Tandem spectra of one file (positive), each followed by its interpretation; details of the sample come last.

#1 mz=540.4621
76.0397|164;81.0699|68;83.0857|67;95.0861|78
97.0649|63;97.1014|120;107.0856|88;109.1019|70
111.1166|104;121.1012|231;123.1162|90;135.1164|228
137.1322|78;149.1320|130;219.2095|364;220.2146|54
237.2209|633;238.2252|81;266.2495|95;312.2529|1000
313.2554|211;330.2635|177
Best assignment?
Likely formula C32H61NO5 ([M+H]+, ion C32H62NO5+). (p = 1.00). It comes off at 629 s.
Possible structures for C32H61NO5 [M+H]+ (probability): CCCCCCCCCCCCCC(=O)OC(CCCCCCCCCCCCC)CC(=O)NCC(=O)O (in silico) (0.12); CC(C)CCCCCCCCCCC(=O)OC(CCCCCCCCCCC(C)C)CC(=O)NCC(=O)O (0.07); 2-(8-tetradecanoyloxyhexadecanoylamino)acetic acid, CCCCCCCCCCCCCC(=O)OC(CCCCCCCC)CCCCCCC(=O)NCC(=O)O (0.05); none of these (0.76)
Fragment ions: 76.0397: C2H6NO2+; 81.0699: C6H9+; 83.0857: C6H11+; 95.0861: C7H11+; 97.0649: C6H9O+; 97.1014: C7H13+; 107.0856: C8H11+; 109.1019: C8H13+; 111.1166: C8H15+; 121.1012: C9H13+; 123.1162: C9H15+; 135.1164: C10H15+; 137.1322: C10H17+; 149.1320: C11H17+; 237.2209: C16H29O+; 312.2529: C18H34NO3+; 330.2635: C18H36NO4+

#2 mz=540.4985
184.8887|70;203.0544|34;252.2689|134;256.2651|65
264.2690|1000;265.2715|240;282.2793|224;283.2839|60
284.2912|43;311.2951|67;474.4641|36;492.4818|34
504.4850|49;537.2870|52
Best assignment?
The ion is C33H66NO4+. Class: Sphingolipids. (p = 1.00). It comes off at 600 s.
Fragment ions: 252.2689: C17H34N+; 264.2690: C18H34N+; 282.2793: C18H36NO+; 311.2951: C20H39O2+

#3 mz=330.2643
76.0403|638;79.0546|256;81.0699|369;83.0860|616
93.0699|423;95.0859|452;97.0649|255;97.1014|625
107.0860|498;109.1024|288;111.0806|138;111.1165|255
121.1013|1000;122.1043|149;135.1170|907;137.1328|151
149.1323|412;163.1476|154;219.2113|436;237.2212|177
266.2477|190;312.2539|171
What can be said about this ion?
Likely formula C18H35NO4 ([M+H]+, ion C18H36NO4+). Class: Carboxylic acids and derivatives. (p = 0.99). It comes off at 411 s.
Possible structures for C18H35NO4 [M+H]+ (probability): 3-hydroxyhexadecanoyl glycine, CCCCCCCCCCCCCC(O)CC(=O)NCC(=O)O (0.30); O=C(O)CNC(=O)CCCCCCCCCCCCCCCO (in silico) (0.03); none of these (0.67)
Fragment ions: 76.0403: C2H6NO2+; 79.0546: C6H7+; 81.0699: C6H9+; 83.0860: C6H11+; 93.0699: C7H9+; 95.0859: C7H11+; 97.0649: C6H9O+; 97.1014: C7H13+; 107.0860: C8H11+; 111.0806: C7H11O+; 111.1165: C8H15+; 121.1013: C9H13+; 135.1170: C10H15+; 137.1328: C10H17+; 149.1323: C11H17+; 163.1476: C12H19+; 219.2113: C16H27+; 237.2212: C16H29O+ loss of C2H7NO3; 266.2477: C17H32NO+ loss of CH2O2 + H2O; 312.2539: C18H34NO3+ loss of H2O

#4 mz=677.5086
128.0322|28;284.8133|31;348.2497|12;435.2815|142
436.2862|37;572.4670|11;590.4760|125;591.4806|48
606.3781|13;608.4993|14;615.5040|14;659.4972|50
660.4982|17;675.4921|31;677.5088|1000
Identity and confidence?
Likely formula C37H70N2O7 ([M+Na]+, ion C37H70N2NaO7+). Class: Carboxylic acids and derivatives. (p = 0.98). It comes off at 626 s.
Possible structures for C37H70N2O7 [M+Na]+ (probability): CC(C)CCCCCCCCCCCC(=O)OC(CCCCCCCCCCCC(C)C)CC(=O)NCC(=O)NC(CO)C(=O)O (0.48); NAGlySer 15:0/17:0, CCCCCCCCCCCCCCC(=O)OC(CCCCCCCC)CCCCCCCC(=O)NCC(=O)NC(CO)C(=O)O (0.07); CCCC(C)CCCCCCCCCC(CC(=O)NCC(=O)NC(CO)C(=O)O)OC(=O)CCCCCCCCCCCC(C)C (0.05); none of these (0.40)
Fragment ions: 128.0322: C3H7NNaO3+; 348.2497: C19H35NNaO3+; 435.2815: C22H40N2NaO5+; 659.4972: C37H68N2NaO6+ loss of H2O; 677.5088: precursor

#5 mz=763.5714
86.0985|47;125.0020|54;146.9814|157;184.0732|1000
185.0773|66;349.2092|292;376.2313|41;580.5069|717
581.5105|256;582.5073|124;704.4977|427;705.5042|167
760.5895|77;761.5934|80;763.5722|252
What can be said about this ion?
The ion is C42H81N2NaO6P+. (p = 0.92). It comes off at 494 s.
Fragment ions: 146.9814: C2H5NaO4P+; 704.4977: C39H72NNaO6P+ loss of C3H9N; 705.5042: C39H73NNaO6P+•; 763.5722: precursor

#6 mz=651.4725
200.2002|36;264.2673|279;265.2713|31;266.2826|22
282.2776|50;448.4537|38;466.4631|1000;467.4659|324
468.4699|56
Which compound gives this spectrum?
Unassigned. It comes off at 551 s.

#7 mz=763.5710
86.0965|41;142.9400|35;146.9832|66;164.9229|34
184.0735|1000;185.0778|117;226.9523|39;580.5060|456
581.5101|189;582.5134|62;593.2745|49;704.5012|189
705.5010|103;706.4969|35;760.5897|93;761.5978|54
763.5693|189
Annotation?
The ion is C42H81N2NaO6P+. (p = 0.92). It comes off at 529 s.
Fragment ions: 86.0965: C5H12N+; 146.9832: C4H4O4P+; 704.5012: C39H72NNaO6P+ loss of C3H9N; 763.5693: precursor

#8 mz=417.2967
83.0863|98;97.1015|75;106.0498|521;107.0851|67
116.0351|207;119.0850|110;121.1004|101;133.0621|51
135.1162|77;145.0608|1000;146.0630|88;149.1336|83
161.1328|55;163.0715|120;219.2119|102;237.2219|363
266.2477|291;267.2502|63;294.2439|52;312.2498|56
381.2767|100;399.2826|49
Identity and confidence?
Likely formula C21H40N2O6 ([M+H]+, ion C21H41N2O6+). Class: Carboxylic acids and derivatives. (p = 0.96). It comes off at 386 s.
Possible structures for C21H40N2O6 [M+H]+ (probability): CCCCCCCCCCCCCC(O)CC(=O)NCC(=O)NC(CO)C(=O)O (in silico) (0.15); CC(C)CCCCCCCCCCC(O)CC(=O)NCC(=O)NC(CO)C(=O)O (in silico) (0.06); none of these (0.79)
Fragment ions: 83.0863: C6H11+; 97.1015: C7H13+; 106.0498: C3H8NO3+; 107.0851: C8H11+; 116.0351: C4H6NO3+; 119.0850: C9H11+; 121.1004: C9H13+; 135.1162: C10H15+; 145.0608: C5H9N2O3+; 161.1328: C12H17+; 163.0715: C5H11N2O4+; 237.2219: C16H29O+; 266.2477: C17H32NO+; 294.2439: C18H32NO2+

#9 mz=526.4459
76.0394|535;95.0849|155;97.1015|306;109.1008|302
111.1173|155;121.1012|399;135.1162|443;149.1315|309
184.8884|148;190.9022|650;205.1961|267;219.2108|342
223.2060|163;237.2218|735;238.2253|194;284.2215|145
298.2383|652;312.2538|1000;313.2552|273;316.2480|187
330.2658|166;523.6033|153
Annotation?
Likely formula C31H59NO5 ([M+H]+, ion C31H60NO5+). Class: Carboxylic acids and derivatives. (p = 0.98). It comes off at 610 s.
Possible structures for C31H59NO5 [M+H]+ (probability): 2-(8-tetradecanoyloxypentadecanoylamino)acetic acid, CCCCCCCCCCCCCC(=O)OC(CCCCCCC)CCCCCCC(=O)NCC(=O)O (0.11); CC(C)CCCCCCCCCCC(CC(=O)NCC(=O)O)OC(=O)CCCCCCCCCC(C)C (in silico) (0.04); 2-(8-tridecanoyloxyhexadecanoylamino)acetic acid, CCCCCCCCCCCCC(=O)OC(CCCCCCCC)CCCCCCC(=O)NCC(=O)O (0.04); CCCCCCCCCCCCCC(CC(=O)NCC(=O)O)OC(=O)CCCCCCCCCCCC (in silico) (0.03); CC(C)CCCCCCCCCCC(=O)OC(CCCCCCCCCC(C)C)CC(=O)NCC(=O)O (in silico) (0.03); none of these (0.75)
Fragment ions: 76.0394: C2H6NO2+; 95.0849: C7H11+; 97.1015: C7H13+; 109.1008: C8H13+; 111.1173: C8H15+; 121.1012: C9H13+; 135.1162: C10H15+; 149.1315: C11H17+; 219.2108: C16H27+; 223.2060: C15H27O+; 237.2218: C16H29O+; 284.2215: C16H30NO3+; 298.2383: C17H32NO3+; 312.2538: C18H34NO3+; 316.2480: C17H34NO4+

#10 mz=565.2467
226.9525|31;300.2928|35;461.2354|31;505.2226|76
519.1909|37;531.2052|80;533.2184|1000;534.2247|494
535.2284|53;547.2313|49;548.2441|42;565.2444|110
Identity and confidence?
No confident match or formula. It comes off at 472 s.

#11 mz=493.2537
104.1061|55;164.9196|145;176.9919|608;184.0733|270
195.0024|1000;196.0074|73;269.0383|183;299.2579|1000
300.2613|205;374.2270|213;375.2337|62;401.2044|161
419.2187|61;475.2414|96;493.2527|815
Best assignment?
[M+Na]+ of LPG 15:0, C21H43O9P. (p = 0.91). It comes off at 413 s.
Fragment ions: 176.9919: C3H7NaO5P+; 184.0733: C9H12O4+•; 195.0024: C3H9NaO6P+; 299.2579: C18H35O3+; 401.2044: C18H35NaO6P+ loss of C3H8O3; 475.2414: C21H41NaO8P+ loss of H2O; 493.2527: precursor

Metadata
Sample origin: Kyphosus hawaiiensis
Mass spectrometer: maXis
Preparation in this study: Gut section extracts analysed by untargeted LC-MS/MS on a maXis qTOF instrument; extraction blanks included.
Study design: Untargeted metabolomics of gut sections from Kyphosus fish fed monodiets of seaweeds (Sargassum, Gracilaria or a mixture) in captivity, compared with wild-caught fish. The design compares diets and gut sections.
Treatment: mixed Sargassum and Gracilaria diet
Material: hindgut
Setting: farmed
Project: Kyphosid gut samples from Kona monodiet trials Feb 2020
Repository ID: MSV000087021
